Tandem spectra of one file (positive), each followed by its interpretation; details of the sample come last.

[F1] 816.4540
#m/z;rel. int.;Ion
229.154;100;C11H21N2O3+
70.065;53;C4H8N+
169.134;34;C9H17N2O+
136.076;32;C8H10NO+
293.112;31;
265.119;21;
197.129;16;C10H17N2O2+
72.082;13;C4H10N+
230.161;10;C9H20N5O2+
86.097;9;C5H12N+
425.283;9;
166.088;5;
392.185;4;
126.024;4;
Composition C40H62N7O11+; not identified further. Class: Carboxylic acids and derivatives. Estimated probability 0.91. Retention time: 184 s.

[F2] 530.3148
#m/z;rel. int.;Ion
126.022;100;C2H8NO3S+
476.283;97;C27H42NO4S+ (3 H2O lost)
415.321;70;
351.269;39;C25H35O+ (C2H13NO6S lost)
477.285;34;
145.101;29;C11H13+
397.309;24;
159.119;24;
222.080;24;C8H16NO4S+
241.162;20;C14H25OS+
213.164;20;C16H21+
109.102;19;
223.151;16;C14H23S+
227.179;16;C17H23+
C27H48NO7S+; most likely C27H47NO7S as [M+H]+. No structure assigned. Estimated probability 0.71. Retention time: 232 s.
Ranked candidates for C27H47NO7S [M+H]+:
- CC(CCCC(=O)NCCS(=O)(=O)O)C1CCC2C3C(O)CC4CC(O)CCC4(C)C3CC(O)C12C (in silico): 14%
- other: 86%

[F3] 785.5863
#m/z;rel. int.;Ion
357.279;100;C24H37O2+
358.281;29;
81.070;21;C6H9+
161.132;19;C12H17+
135.117;14;C10H15+
221.157;11;
175.150;8;
339.270;8;C24H35O+
215.183;7;
243.214;7;
149.134;7;
147.119;7;
133.103;7;
275.203;7;
Neutral formula C24H40O4 ([2M+H]+); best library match Deoxycholic acid, SMILES CC(CCC(=O)O)C1CCC2C3CCC4CC(O)CCC4(C)C3CC(O)C12C. Ambiguous: ChenoDeoxyCholic acid (CC(CCC(=O)O)C1CCC2C3C(O)CC4CC(O)CCC4(C)C3CCC12C) fits too. Compound class: Lipids and lipid-like molecules > Steroids and steroid derivatives. Retention time: 274 s.

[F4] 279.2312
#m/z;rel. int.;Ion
95.085;100;C7H11+ (C11H20O2 lost)
81.070;95;C6H9+ (C12H22O2 lost)
67.055;64;C5H7+
109.101;54;C8H13+ (C10H18O2 lost)
149.023;43;
121.101;37;C9H13+ (C9H18O2 lost)
69.070;35;C5H9+
123.117;32;C9H15+ (C9H16O2 lost)
113.096;32;C7H13O+ (C11H18O lost)
107.086;32;C8H11+ (C10H20O2 lost)
135.117;30;C10H15+ (C8H16O2 lost)
85.101;27;C6H13+ (C12H18O2 lost)
83.086;27;C6H11+ (C12H20O2 lost)
93.070;25;C7H9+ (C11H22O2 lost)
FA 18:2;O, C18H32O3, [M+H-H2O]+ (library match). The places of the oxygens and of any double bond are not determined. Belongs to fatty acid. Retention time: 275 s.

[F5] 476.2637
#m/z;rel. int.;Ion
119.086;100;C9H11+
135.081;27;C9H11O+
120.089;10;
107.086;6;C8H11+
415.212;4;C24H31O6+ (C2H7NO lost)
69.034;4;C4H5O+
165.091;4;
129.056;4;
136.084;3;
133.065;2;
149.096;2;
81.071;2;
281.143;2;
111.045;2;
Formula only (level 4): C26H34O7, [M+NH4]+. Retention time: 295 s.

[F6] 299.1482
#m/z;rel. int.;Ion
135.081;100;C9H11O+ (C6H12O5 lost)
69.034;78;C4H5O+
107.086;53;C8H11+ (C7H12O6 lost)
129.055;45;C6H9O3+ (C9H14O3 lost)
179.034;31;
197.045;28;C9H9O5+ (C6H14O lost)
147.065;28;C6H11O4+ (C9H12O2 lost)
83.049;26;C5H7O+
111.044;25;C6H7O2+ (C9H16O4 lost)
95.085;23;C7H11+
81.070;21;C6H9+
85.029;20;C4H5O2+
109.103;18;
67.055;13;C5H7+
Composition C15H23O6+; not identified further. Another ion of the same compound would help confirm this. Estimated probability 0.92. Retention time: 296 s.

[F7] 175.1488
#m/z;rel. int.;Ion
175.148;100;C13H19+ (precursor)
119.086;34;C9H11+ (C4H8 lost)
133.101;31;C10H13+ (C3H6 lost)
81.070;27;C6H9+ (C7H10 lost)
105.070;27;C8H9+ (C5H10 lost)
147.117;27;C11H15+ (C2H4 lost)
93.070;21;C7H9+ (C6H10 lost)
95.086;21;C7H11+ (C6H8 lost)
107.086;12;C8H11+ (C5H8 lost)
91.054;11;C7H7+ (C6H12 lost)
121.101;6;C9H13+ (C4H6 lost)
79.055;5;C6H7+ (C7H12 lost)
67.055;5;C5H7+ (C8H12 lost)
109.102;5;
Composition C13H19+; not identified further. Estimated probability 0.92. Retention time: 301 s.

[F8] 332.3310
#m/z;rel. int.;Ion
332.331;100;C23H42N+ (precursor)
91.054;46;C7H7+
240.268;24;C16H34N+ (C7H8 lost)
58.066;16;C3H8N+
241.272;5;
92.058;3;
95.085;2;C7H11+
81.070;2;C6H9+
240.246;2;
109.102;2;
71.086;1;
69.071;1;
76.040;1;
57.071;1;
Composition C23H42N+; not identified further. Estimated probability 1.00. Retention time: 319 s.

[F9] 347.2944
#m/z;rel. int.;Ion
311.273;100;C23H35+ (2 H2O lost)
329.283;77;C23H37O+ (H2O lost)
159.117;36;C12H15+ (C11H24O2 lost)
95.086;30;C7H11+
312.282;30;
81.070;25;C6H9+
330.287;24;
105.070;19;C8H9+
133.101;19;C10H13+
109.101;18;C8H13+
149.134;15;
107.086;14;C8H11+
145.101;14;C11H13+
135.117;14;C10H15+
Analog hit: a known compound | CC(C)CCCC(C)C1CCC2C3CC4OC45CC(O)CCC5(C)C3CCC12C | [M+H]+ | delta -56.0626 | -C4H8. Formula C23H38O2, [M+H]+. Treat the relationship as a lead only. Retention time: 321 s.

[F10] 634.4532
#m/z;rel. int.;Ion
89.060;100;C4H9O2+
133.086;66;C6H13O3+
71.086;34;C5H11+
85.101;26;C6H13+
121.065;23;C8H9O+
247.206;22;C17H27O+
291.231;22;C19H31O2+
87.044;19;C4H7O2+
57.070;17;C4H9+
177.113;16;C8H17O4+
147.082;11;
165.093;10;
184.076;10;
447.356;7;
Neutral formula C33H60O10 ([M+NH4]+); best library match Nonoxynol-9, SMILES CCCCCCCCCc1ccc(OCCOCCOCCOCCOCCOCCOCCOCCOCCO)cc1. Retention time: 326 s.

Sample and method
Species: Mus musculus
Mass spectrometer: Q-Exactive
Preparation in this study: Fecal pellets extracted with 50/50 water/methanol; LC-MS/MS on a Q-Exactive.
Run details: time: collection 8; genotype: LDLR knockout; medium: high-fat diet; latitude and longitude as deposited: 32.84 N, 117.26 W; material: feces; treatment: intermittent hypoxia (IHH); cage: 10; dose: 4 weeks; setting: In chamber; extract: 50/50 water/methanol
Project: Mouse Fecal Metabolites
Keywords: Mouse, Fecal, Feces
Accession: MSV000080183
